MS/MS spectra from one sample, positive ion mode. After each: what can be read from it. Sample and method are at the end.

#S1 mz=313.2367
• 79.055 — 31 = C6H7+
• 81.070 — 87 = C6H9+
• 83.086 — 36 = C6H11+
• 91.055 — 17 = C7H7+
• 93.070 — 54 = C7H9+
• 95.086 — 68 = C7H11+
• 97.065 — 15 = C6H9O+
• 97.102 — 33 = C7H13+
• 99.081 — 35 = C6H11O+
• 105.070 — 20 = C8H9+
• 107.086 — 47 = C8H11+
• 109.101 — 55 = C8H13+
• 111.081 — 16 = C7H11O+
• 119.086 — 26 = C9H11+
• 121.101 — 70
• 123.117 — 41 = C9H15+
• 125.096 — 38 = C8H13O+
• 133.101 — 25 = C10H13+
• 135.117 — 36 = C10H15+
• 137.096 — 15 = C9H13O+
• 139.112 — 69 = C9H15O+
• 141.127 — 15
• 147.117 — 24 = C11H15+
• 149.096 — 23 = C10H13O+
• 149.132 — 22 = C11H17+
• 151.112 — 15 = C10H15O+
• 161.132 — 21 = C12H17+
• 167.106 — 16
• 175.096 — 13
• 185.117 — 71
• 189.112 — 16
• 259.205 — 19 = C18H27O+ (3 H2O lost)
• 277.216 — 100 = C18H29O2+ (2 H2O lost)
• 278.219 — 25
• 279.231 — 18
• 295.226 — 21 = C18H31O3+ (H2O lost)
Assignment: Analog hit: FA 18:2;O3 | [M+H-H2O]+ | delta +2.0157 | +H2. (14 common, 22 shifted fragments) That gives C18H33O4+. The formula is firmer than the structure. RT = 4.7 min

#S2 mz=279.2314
• 79.055 — 18 = C6H7+
• 81.070 — 100 = C6H9+
• 83.086 — 17 = C6H11+
• 93.070 — 35 = C7H9+
• 95.086 — 94 = C7H11+
• 96.089 — 9
• 97.102 — 11 = C7H13+
• 105.070 — 8 = C8H9+
• 107.086 — 33 = C8H11+
• 109.101 — 47 = C8H13+
• 119.086 — 12 = C9H11+
• 121.101 — 47
• 123.117 — 23 = C9H15+
• 127.112 — 18 = C8H15O+
• 131.085 — 15 = C10H11+
• 133.101 — 14 = C10H13+
• 135.117 — 37 = C10H15+
• 137.132 — 13 = C10H17+
• 141.127 — 19 = C9H17O+
• 145.101 — 13 = C11H13+
• 147.117 — 10 = C11H15+
• 149.096 — 23 = C10H13O+
• 149.132 — 14 = C11H17+
• 151.148 — 9 = C11H19+
• 159.117 — 10
• 161.132 — 9 = C12H17+
• 163.112 — 17 = C11H15O+
• 173.132 — 11
• 177.127 — 9 = C12H17O+
• 181.122 — 10 = C11H17O2+ (C7H14 lost)
• 195.138 — 8 = C12H19O2+ (C6H12 lost)
• 233.226 — 12 = C17H29+ (CH2O2 lost)
• 243.211 — 15 = C18H27+ (2 H2O lost)
• 261.221 — 29 = C18H29O+ (H2O lost)
• 262.224 — 8
• 279.231 — 60 = C18H31O2+ (precursor)
Assignment: Composition C18H31O2+; not identified further. Class: Fatty Acyls. RT = 4.6 min

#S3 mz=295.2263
• 79.055 — 29 = C6H7+
• 81.070 — 74 = C6H9+
• 83.086 — 29 = C6H11+
• 85.102 — 16 = C6H13+
• 91.055 — 19 = C7H7+
• 93.070 — 52 = C7H9+
• 95.086 — 64 = C7H11+
• 97.102 — 35 = C7H13+
• 99.081 — 51 = C6H11O+
• 105.070 — 19 = C8H9+
• 107.086 — 46 = C8H11+
• 109.101 — 46 = C8H13+
• 111.081 — 16 = C7H11O+
• 113.096 — 20 = C7H13O+
• 119.086 — 25 = C9H11+
• 121.101 — 53
• 123.117 — 16 = C9H15+
• 125.096 — 35 = C8H13O+
• 131.086 — 14 = C10H11+
• 133.101 — 27 = C10H13+
• 135.117 — 44 = C10H15+
• 145.101 — 21 = C11H13+
• 147.117 — 23 = C11H15+
• 149.096 — 18 = C10H13O+
• 149.132 — 20 = C11H17+
• 151.112 — 58 = C10H15O+
• 161.132 — 22 = C12H17+
• 163.112 — 40 = C11H15O+
• 165.127 — 19 = C11H17O+
• 179.143 — 16 = C12H19O+
• 189.112 — 14
• 259.205 — 26 = C18H27O+ (2 H2O lost)
• 277.216 — 100 = C18H29O2+ (H2O lost)
• 278.219 — 27
• 279.231 — 23
• 295.226 — 24 = C18H31O3+ (precursor)
Assignment: Composition C18H31O3+; not identified further. May be an in-source fragment of S1. RT = 4.8 min

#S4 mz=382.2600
• 79.055 — 8 = C6H7+
• 81.070 — 22 = C6H9+
• 83.086 — 7 = C6H11+
• 84.045 — 45 = C4H6NO+
• 85.065 — 4 = C5H9O+
• 86.060 — 4 = C4H8NO+
• 91.055 — 7 = C7H7+
• 93.070 — 11 = C7H9+
• 95.050 — 8 = C6H7O+
• 95.086 — 27 = C7H11+
• 97.065 — 5 = C6H9O+
• 102.055 — 32 = C4H8NO2+
• 105.070 — 9 = C8H9+
• 107.086 — 9 = C8H11+
• 109.101 — 15 = C8H13+
• 119.086 — 11 = C9H11+
• 121.101 — 11
• 123.117 — 6 = C9H15+
• 125.096 — 4 = C8H13O+
• 130.050 — 84 = C5H8NO3+
• 131.053 — 5
• 133.101 — 12 = C10H13+
• 135.117 — 9 = C10H15+
• 145.101 — 6 = C11H13+
• 147.117 — 6 = C11H15+
• 148.060 — 100 = C5H10NO4+
• 149.064 — 7
• 161.132 — 8 = C12H17+
• 203.143 — 9 = C14H19O+
• 217.195 — 10 = C16H25+
• 235.205 — 7 = C16H27O+
• 263.163 — 5 = C16H23O3+
• 291.193 — 4
• 319.224 — 27
• 320.227 — 5
• 365.232 — 12 = C21H33O5+ (NH3 lost)
Assignment: Likely formula C21H35NO5 ([M+H]+, ion C21H36NO5+). Class: Carboxylic acids and derivatives. RT = 4.6 min

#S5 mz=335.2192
• 79.055 — 2 = C6H7+
• 81.034 — 1 = C5H5O+
• 81.070 — 3 = C6H9+
• 83.086 — 1 = C6H11+
• 91.055 — 1 = C7H7+
• 93.070 — 2 = C7H9+
• 95.050 — 1 = C6H7O+
• 95.086 — 2 = C7H11+
• 105.070 — 4 = C8H9+
• 107.049 — 5 = C7H7O+
• 107.086 — 2 = C8H11+
• 109.065 — 1 = C7H9O+
• 109.101 — 1 = C8H13+
• 117.070 — 1 = C9H9+
• 119.086 — 1 = C9H11+
• 121.065 — 1 = C8H9O+
• 121.101 — 1
• 131.086 — 1 = C10H11+
• 133.101 — 1 = C10H13+
• 135.080 — 1 = C9H11O+
• 135.117 — 1 = C10H15+
• 136.075 — 1
• 145.101 — 1 = C11H13+
• 147.117 — 1 = C11H15+
• 151.112 — 1 = C10H15O+
• 161.134 — 1
• 176.071 — 1
• 208.136 — 1
• 225.109 — 5 = C10H18NaO4+
• 226.113 — 1
• 299.200 — 1
• 301.216 — 1
• 317.215 — 3
• 318.216 — 1
• 319.234 — 2
• 335.219 — 100 = C18H32NaO4+ (precursor)
Assignment: Likely formula C18H32O4 ([M+Na]+, ion C18H32NaO4+). RT = 4.7 min

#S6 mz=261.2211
• 79.055 — 7 = C6H7+
• 81.070 — 15 = C6H9+
• 83.086 — 7 = C6H11+
• 91.055 — 7 = C7H7+
• 93.070 — 12 = C7H9+
• 95.086 — 14 = C7H11+
• 105.070 — 11 = C8H9+
• 107.086 — 11 = C8H11+
• 109.101 — 8 = C8H13+
• 119.086 — 9 = C9H11+
• 121.101 — 20
• 123.117 — 6 = C9H15+
• 131.086 — 9 = C10H11+
• 133.101 — 14 = C10H13+
• 135.080 — 4 = C9H11O+
• 135.117 — 15 = C10H15+
• 137.096 — 6 = C9H13O+
• 145.101 — 11 = C11H13+
• 147.117 — 12 = C11H15+
• 149.096 — 30 = C10H13O+
• 149.132 — 7 = C11H17+
• 150.099 — 4
• 151.112 — 3 = C10H15O+
• 159.117 — 6 = C12H15+
• 161.132 — 18 = C12H17+
• 163.112 — 10 = C11H15O+ (C7H14 lost)
• 163.148 — 5 = C12H19+ (C6H10O lost)
• 173.132 — 7 = C13H17+ (C5H12O lost)
• 175.148 — 5 = C13H19+ (C5H10O lost)
• 177.127 — 7 = C12H17O+ (C6H12 lost)
• 187.148 — 6 = C14H19+ (C4H10O lost)
• 191.143 — 5 = C13H19O+ (C5H10 lost)
• 233.226 — 5 = C17H29+ (CO lost)
• 243.211 — 34 = C18H27+ (H2O lost)
• 244.214 — 9
• 261.221 — 100 = C18H29O+ (precursor)
Assignment: Composition C18H29O+; not identified further. Class: Fatty Acyls. RT = 4.7 min

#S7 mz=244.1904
• 79.055 — 14 = C6H7+
• 81.070 — 16 = C6H9+
• 83.050 — 5 = C5H7O+
• 83.086 — 9 = C6H11+
• 86.097 — 49 = C5H12N+
• 87.045 — 5 = C4H7O2+
• 90.055 — 8 = C3H8NO2+
• 91.055 — 7 = C7H7+
• 93.070 — 16 = C7H9+
• 95.086 — 34 = C7H11+
• 97.102 — 14 = C7H13+
• 107.086 — 19 = C8H11+
• 109.101 — 74 = C8H13+
• 110.105 — 7
• 111.081 — 42 = C7H11O+
• 112.112 — 26 = C7H14N+
• 117.070 — 4 = C9H9+
• 119.086 — 7 = C9H11+
• 124.112 — 11 = C8H14N+
• 125.096 — 47 = C8H13O+
• 135.080 — 15
• 137.096 — 5
• 139.075 — 6
• 152.107 — 12
• 153.091 — 68
• 154.094 — 7
• 155.106 — 11 = C9H15O2+ (C4H11NO lost)
• 159.102 — 7 = C8H15O3+ (C5H11N lost)
• 170.117 — 5 = C9H16NO2+ (C4H10O lost)
• 171.101 — 33 = C9H15O3+ (C4H11N lost)
• 173.117 — 29 = C9H17O3+ (C4H9N lost)
• 189.112 — 13
• 226.180 — 43 = C13H24NO2+ (H2O lost)
• 227.127 — 5
• 227.183 — 8
• 244.190 — 100 = C13H26NO3+ (precursor)
Assignment: Likely formula C13H25NO3 ([M+H]+, ion C13H26NO3+). RT = 4.6 min.
Possible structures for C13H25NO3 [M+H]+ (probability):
  9-(butylamino)-9-oxononanoic acid, CCCCNC(=O)CCCCCCCC(=O)O 0.09
  CC(C)CNC(=O)CCCCCCCC(=O)O (in silico) 0.07
  none of these 0.84

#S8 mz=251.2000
• 79.055 — 34 = C6H7+
• 81.070 — 99 = C6H9+
• 83.086 — 30 = C6H11+
• 91.055 — 25 = C7H7+
• 93.070 — 89 = C7H9+
• 95.086 — 100 = C7H11+
• 97.101 — 26 = C7H13+
• 105.070 — 21 = C8H9+
• 107.086 — 82 = C8H11+
• 109.065 — 24 = C7H9O+
• 109.101 — 63 = C8H13+
• 113.096 — 16 = C7H13O+
• 119.086 — 31 = C9H11+
• 121.101 — 58
• 123.117 — 33 = C9H15+
• 131.085 — 21 = C10H11+
• 133.101 — 33 = C10H13+
• 135.080 — 33 = C9H11O+
• 135.117 — 36 = C10H15+
• 137.096 — 13 = C9H13O+
• 137.132 — 18 = C10H17+
• 145.101 — 16
• 147.117 — 21 = C11H15+
• 149.096 — 42 = C10H13O+
• 149.132 — 17 = C11H17+
• 153.091 — 14 = C9H13O2+ (C7H14 lost)
• 161.132 — 15 = C12H17+ (C4H10O2 lost)
• 163.112 — 15 = C11H15O+ (C5H12O lost)
• 167.106 — 15 = C10H15O2+ (C6H12 lost)
• 191.179 — 44 = C14H23+ (C2H4O2 lost)
• 215.179 — 22 = C16H23+ (2 H2O lost)
• 217.195 — 32
• 233.190 — 26 = C16H25O+ (H2O lost)
• 235.169 — 13 = C15H23O2+ (CH4 lost)
• 235.205 — 22
• 251.200 — 43 = C16H27O2+ (precursor)
Assignment: Composition C16H27O2+; not identified further. Class: Fatty Acyls. RT = 4.8 min

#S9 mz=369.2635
• 79.055 — 33 = C6H7+
• 81.070 — 76 = C6H9+
• 83.086 — 36 = C6H11+
• 91.055 — 25 = C7H7+
• 93.070 — 56 = C7H9+
• 95.050 — 15 = C6H7O+
• 95.086 — 61 = C7H11+
• 97.102 — 29 = C7H13+
• 99.081 — 32 = C6H11O+
• 105.070 — 28 = C8H9+
• 107.086 — 43 = C8H11+
• 109.101 — 68 = C8H13+
• 119.086 — 29 = C9H11+
• 121.101 — 36
• 123.117 — 24 = C9H15+
• 125.096 — 28 = C8H13O+
• 133.101 — 33 = C10H13+
• 135.117 — 30 = C10H15+
• 139.112 — 20 = C9H15O+
• 147.117 — 23 = C11H15+
• 149.132 — 21 = C11H17+
• 151.112 — 44 = C10H15O+
• 161.132 — 24 = C12H17+
• 163.112 — 15 = C11H15O+
• 165.127 — 17 = C11H17O+
• 173.117 — 23
• 179.143 — 20 = C12H19O+
• 189.112 — 15
• 229.143 — 39
• 259.205 — 19 = C18H27O+
• 277.216 — 100 = C18H29O2+ (C3H8O3 lost)
• 278.219 — 22
• 293.210 — 16
• 351.253 — 30 = C21H35O4+ (H2O lost)
• 352.252 — 16
• 369.265 — 20 = C21H37O5+ (precursor)
Assignment: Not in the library, but it fragments like MG 18:2 offset by +13.9793 = +O -H2. (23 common, 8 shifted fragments) Formula C21H36O5, [M+H]+. The scaffold is a hypothesis. RT = 4.7 min

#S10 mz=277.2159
• 79.055 — 30 = C6H7+
• 81.070 — 67 = C6H9+
• 83.086 — 14 = C6H11+
• 85.102 — 13 = C6H13+
• 91.055 — 19 = C7H7+
• 93.070 — 57 = C7H9+
• 95.086 — 68 = C7H11+
• 99.081 — 27 = C6H11O+
• 105.070 — 21 = C8H9+
• 107.086 — 40 = C8H11+
• 109.101 — 31 = C8H13+
• 113.096 — 16 = C7H13O+
• 119.086 — 21 = C9H11+
• 121.065 — 13 = C8H9O+
• 121.101 — 44
• 123.117 — 17 = C9H15+
• 131.086 — 12 = C10H11+
• 133.101 — 25 = C10H13+
• 135.117 — 38 = C10H15+
• 137.132 — 11 = C10H17+
• 145.101 — 18 = C11H13+
• 147.117 — 21 = C11H15+
• 149.096 — 14 = C10H13O+
• 149.132 — 24 = C11H17+
• 151.112 — 14 = C10H15O+
• 159.117 — 10 = C12H15+
• 161.132 — 20 = C12H17+
• 163.112 — 33 = C11H15O+
• 163.148 — 13 = C12H19+
• 171.117 — 8
• 173.132 — 9 = C13H17+
• 179.143 — 9 = C12H19O+ (C6H10O lost)
• 241.195 — 13 = C18H25+ (2 H2O lost)
• 259.205 — 25 = C18H27O+ (H2O lost)
• 261.221 — 10
• 277.216 — 100 = C18H29O2+ (precursor)
Assignment: Composition C18H29O2+; not identified further. RT = 4.8 min

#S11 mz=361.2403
• 79.055 — 12 = C6H7+
• 81.070 — 39 = C6H9+
• 83.086 — 18 = C6H11+
• 85.065 — 10 = C5H9O+
• 85.102 — 41 = C6H13+
• 91.055 — 9 = C7H7+
• 93.070 — 17 = C7H9+
• 95.086 — 41 = C7H11+
• 97.065 — 7 = C6H9O+
• 97.102 — 10 = C7H13+
• 105.070 — 9 = C8H9+
• 107.086 — 14 = C8H11+
• 109.101 — 23 = C8H13+
• 111.081 — 11 = C7H11O+
• 113.096 — 61 = C7H13O+
• 119.086 — 8 = C9H11+
• 121.101 — 16
• 123.117 — 8 = C9H15+
• 125.096 — 7 = C8H13O+
• 131.085 — 7 = C10H11+
• 133.101 — 25 = C10H13+
• 135.117 — 11 = C10H15+
• 137.096 — 6 = C9H13O+
• 137.132 — 6 = C10H17+
• 147.117 — 7 = C11H15+
• 149.096 — 10 = C10H13O+
• 149.132 — 27 = C11H17+
• 151.112 — 12 = C10H15O+
• 167.143 — 11 = C11H19O+
• 243.211 — 9 = C18H27+
• 261.221 — 18 = C18H29O+
• 279.231 — 100 = C18H31O2+ (CH6O2S lost)
• 280.235 — 23
• 297.242 — 33 = C18H33O3+ (CH4OS lost)
• 298.246 — 9
• 361.239 — 5 = C19H37O4S+ (precursor)
Assignment: Formula C19H36O4S ([M+H]+), rings plus double bonds: 2. No structure assigned. RT = 4.6 min

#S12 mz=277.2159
• 79.055 — 31 = C6H7+
• 81.070 — 82 = C6H9+
• 83.086 — 17 = C6H11+
• 85.065 — 11 = C5H9O+
• 91.055 — 16 = C7H7+
• 93.070 — 61 = C7H9+
• 95.086 — 66 = C7H11+
• 97.102 — 10 = C7H13+
• 99.081 — 10 = C6H11O+
• 105.070 — 18 = C8H9+
• 107.086 — 47 = C8H11+
• 109.101 — 38 = C8H13+
• 119.086 — 18 = C9H11+
• 121.101 — 55
• 123.117 — 22 = C9H15+
• 131.086 — 16 = C10H11+
• 133.101 — 22 = C10H13+
• 135.117 — 49 = C10H15+
• 137.096 — 12 = C9H13O+
• 137.132 — 10 = C10H17+
• 141.127 — 30 = C9H17O+
• 145.101 — 12 = C11H13+
• 147.117 — 19 = C11H15+
• 149.096 — 18 = C10H13O+
• 149.132 — 26 = C11H17+
• 151.112 — 10 = C10H15O+
• 159.117 — 13 = C12H15+
• 161.132 — 17 = C12H17+
• 163.111 — 17 = C11H15O+
• 163.148 — 11 = C12H19+
• 173.132 — 10 = C13H17+
• 177.127 — 11 = C12H17O+
• 243.210 — 12
• 259.205 — 16 = C18H27O+ (H2O lost)
• 261.221 — 24
• 277.216 — 100 = C18H29O2+ (precursor)
Assignment: Composition C18H29O2+; not identified further. RT = 4.7 min

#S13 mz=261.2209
• 79.055 — 7 = C6H7+
• 81.070 — 16 = C6H9+
• 83.086 — 4 = C6H11+
• 91.055 — 7 = C7H7+
• 93.070 — 14 = C7H9+
• 95.086 — 17 = C7H11+
• 97.102 — 5 = C7H13+
• 105.070 — 9 = C8H9+
• 107.086 — 11 = C8H11+
• 109.101 — 11 = C8H13+
• 117.070 — 4 = C9H9+
• 119.086 — 9 = C9H11+
• 121.101 — 17
• 123.117 — 4 = C9H15+
• 131.085 — 9 = C10H11+
• 133.101 — 10 = C10H13+
• 135.117 — 14 = C10H15+
• 145.101 — 9 = C11H13+
• 147.117 — 13 = C11H15+
• 149.096 — 4 = C10H13O+
• 149.132 — 11 = C11H17+
• 151.112 — 5 = C10H15O+
• 159.117 — 8 = C12H15+
• 161.132 — 10 = C12H17+
• 163.112 — 27 = C11H15O+ (C7H14 lost)
• 163.148 — 6 = C12H19+ (C6H10O lost)
• 173.132 — 7 = C13H17+ (C5H12O lost)
• 175.148 — 9 = C13H19+ (C5H10O lost)
• 177.127 — 6 = C12H17O+ (C6H12 lost)
• 187.148 — 6 = C14H19+ (C4H10O lost)
• 191.143 — 5 = C13H19O+ (C5H10 lost)
• 205.158 — 4 = C14H21O+ (C4H8 lost)
• 233.226 — 4 = C17H29+ (CO lost)
• 243.210 — 32 = C18H27+ (H2O lost)
• 244.214 — 7
• 261.221 — 100 = C18H29O+ (precursor)
Assignment: Composition C18H29O+; not identified further. Class: Fatty Acyls. RT = 4.6 min

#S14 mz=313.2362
• 79.055 — 39 = C6H7+
• 81.070 — 100 = C6H9+
• 83.086 — 39 = C6H11+
• 85.065 — 32 = C5H9O+
• 91.055 — 30 = C7H7+
• 93.070 — 67 = C7H9+
• 95.086 — 98 = C7H11+
• 97.065 — 21 = C6H9O+
• 97.102 — 32 = C7H13+
• 99.081 — 18 = C6H11O+
• 105.070 — 36 = C8H9+
• 107.086 — 59 = C8H11+
• 109.101 — 73 = C8H13+
• 111.081 — 19 = C7H11O+
• 119.086 — 38 = C9H11+
• 121.101 — 76
• 123.081 — 18 = C8H11O+
• 123.117 — 36 = C9H15+
• 125.096 — 29 = C8H13O+
• 127.112 — 24 = C8H15O+
• 133.101 — 61 = C10H13+
• 135.117 — 68 = C10H15+
• 137.096 — 20 = C9H13O+
• 139.112 — 29 = C9H15O+
• 147.117 — 28 = C11H15+
• 149.132 — 25 = C11H17+
• 151.112 — 29 = C10H15O+
• 170.117 — 45
• 175.148 — 21
• 181.122 — 19 = C11H17O2+
• 259.205 — 22 = C18H27O+ (3 H2O lost)
• 277.216 — 81 = C18H29O2+ (2 H2O lost)
• 278.218 — 26
• 279.232 — 39
• 295.226 — 27 = C18H31O3+ (H2O lost)
• 296.223 — 24
Assignment: Composition C18H33O4+; not identified further. RT = 4.6 min

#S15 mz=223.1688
• 79.055 — 40 = C6H7+
• 81.070 — 69 = C6H9+
• 83.086 — 25 = C6H11+
• 85.065 — 11 = C5H9O+
• 91.055 — 21 = C7H7+
• 93.070 — 69 = C7H9+
• 95.050 — 21 = C6H7O+
• 95.086 — 100 = C7H11+
• 96.089 — 9
• 97.065 — 47 = C6H9O+
• 97.102 — 15 = C7H13+
• 105.070 — 12 = C8H9+
• 107.086 — 64 = C8H11+
• 109.101 — 48 = C8H13+
• 111.081 — 55 = C7H11O+
• 119.086 — 15 = C9H11+
• 121.101 — 81
• 122.105 — 9
• 123.081 — 8 = C8H11O+
• 123.117 — 12 = C9H15+
• 125.096 — 10 = C8H13O+ (C6H10O lost)
• 131.085 — 12
• 133.101 — 12 = C10H13+ (C4H10O2 lost)
• 135.080 — 8 = C9H11O+ (C5H12O lost)
• 135.117 — 34 = C10H15+ (C4H8O2 lost)
• 137.096 — 9 = C9H13O+ (C5H10O lost)
• 145.101 — 13 = C11H13+ (C3H10O2 lost)
• 147.117 — 12 = C11H15+ (C3H8O2 lost)
• 149.096 — 10 = C10H13O+ (C4H10O lost)
• 163.148 — 14 = C12H19+ (C2H4O2 lost)
• 177.164 — 52 = C13H21+ (CH2O2 lost)
• 178.167 — 8
• 187.148 — 19 = C14H19+ (2 H2O lost)
• 189.164 — 9
• 205.158 — 24 = C14H21O+ (H2O lost)
• 223.168 — 33 = C14H23O2+ (precursor)
Assignment: Composition C14H23O2+; not identified further. RT = 4.8 min

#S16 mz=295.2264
• 79.055 — 31 = C6H7+
• 81.070 — 79 = C6H9+
• 83.086 — 34 = C6H11+
• 85.065 — 14 = C5H9O+
• 91.055 — 22 = C7H7+
• 93.070 — 54 = C7H9+
• 95.086 — 74 = C7H11+
• 97.065 — 13 = C6H9O+
• 97.102 — 38 = C7H13+
• 99.081 — 37 = C6H11O+
• 105.070 — 22 = C8H9+
• 107.086 — 52 = C8H11+
• 109.101 — 59 = C8H13+
• 119.086 — 26 = C9H11+
• 121.101 — 62
• 123.117 — 24 = C9H15+
• 125.096 — 31 = C8H13O+
• 131.085 — 14 = C10H11+
• 133.101 — 43 = C10H13+
• 135.117 — 59 = C10H15+
• 137.096 — 21 = C9H13O+
• 145.101 — 15 = C11H13+
• 147.117 — 23 = C11H15+
• 149.096 — 14 = C10H13O+
• 149.132 — 27 = C11H17+
• 151.112 — 49 = C10H15O+
• 161.132 — 23 = C12H17+
• 163.112 — 24 = C11H15O+
• 165.127 — 13 = C11H17O+
• 233.226 — 17 = C17H29+ (CH2O3 lost)
• 259.205 — 22 = C18H27O+ (2 H2O lost)
• 261.221 — 19
• 277.216 — 100 = C18H29O2+ (H2O lost)
• 278.219 — 26
• 279.232 — 27
• 295.226 — 41 = C18H31O3+ (precursor)
Assignment: Composition C18H31O3+; not identified further. RT = 4.7 min

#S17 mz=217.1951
• 79.055 — 14 = C6H7+
• 81.070 — 23 = C6H9+
• 83.086 — 6 = C6H11+
• 91.055 — 19 = C7H7+
• 93.070 — 16 = C7H9+
• 95.086 — 20 = C7H11+
• 97.102 — 6 = C7H13+
• 105.070 — 17 = C8H9+
• 107.086 — 15 = C8H11+
• 109.101 — 14 = C8H13+
• 117.070 — 7 = C9H9+
• 119.086 — 23 = C9H11+ (C7H14 lost)
• 121.101 — 26
• 123.117 — 8 = C9H15+ (C7H10 lost)
• 131.087 — 8
• 133.101 — 33 = C10H13+ (C6H12 lost)
• 134.105 — 4
• 135.117 — 26 = C10H15+ (C6H10 lost)
• 137.056 — 4
• 147.117 — 23 = C11H15+ (C5H10 lost)
• 149.132 — 5 = C11H17+ (C5H8 lost)
• 157.101 — 4
• 159.117 — 6 = C12H15+ (C4H10 lost)
• 161.132 — 29 = C12H17+ (C4H8 lost)
• 162.136 — 4
• 173.135 — 3
• 175.148 — 11 = C13H19+ (C3H6 lost)
• 176.096 — 8
• 177.106 — 4
• 185.104 — 7
• 186.109 — 7
• 189.164 — 5 = C14H21+ (C2H4 lost)
• 194.106 — 5
• 201.164 — 4 = C15H21+ (CH4 lost)
• 213.080 — 7
• 217.195 — 100 = C16H25+ (precursor)
Assignment: Composition C16H25+; not identified further. RT = 4.7 min

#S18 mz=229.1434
• 81.070 — 9 = C6H9+
• 83.086 — 6 = C6H11+
• 85.065 — 3
• 86.097 — 3
• 88.113 — 4
• 91.055 — 5 = C7H7+
• 93.070 — 4 = C7H9+
• 95.086 — 9 = C7H11+
• 107.086 — 2
• 109.101 — 100 = C8H13+
• 110.105 — 10
• 111.081 — 5 = C7H11O+
• 116.144 — 7
• 119.086 — 9 = C9H11+
• 137.096 — 6 = C9H13O+ (C3H8O3 lost)
• 155.106 — 11 = C9H15O2+ (C3H6O2 lost)
• 173.117 — 33 = C9H17O3+ (C3H4O lost)
• 174.121 — 4
• 212.201 — 3
• 212.237 — 2
• 229.143 — 53 = C12H21O4+ (precursor)
Assignment: Likely formula C12H20O4 ([M+H]+, ion C12H21O4+). RT = 4.7 min

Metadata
Organism or sample type: Homo sapiens
Instrument: Q Exactive
Preparation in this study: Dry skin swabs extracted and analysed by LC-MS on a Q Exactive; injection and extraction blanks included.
Clinical group: post rupture
Material: skin swab, left hip (dry swab)
Time: 18 days since placement
Dataset: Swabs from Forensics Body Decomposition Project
Tags: Corpse, Swab, Decomposition
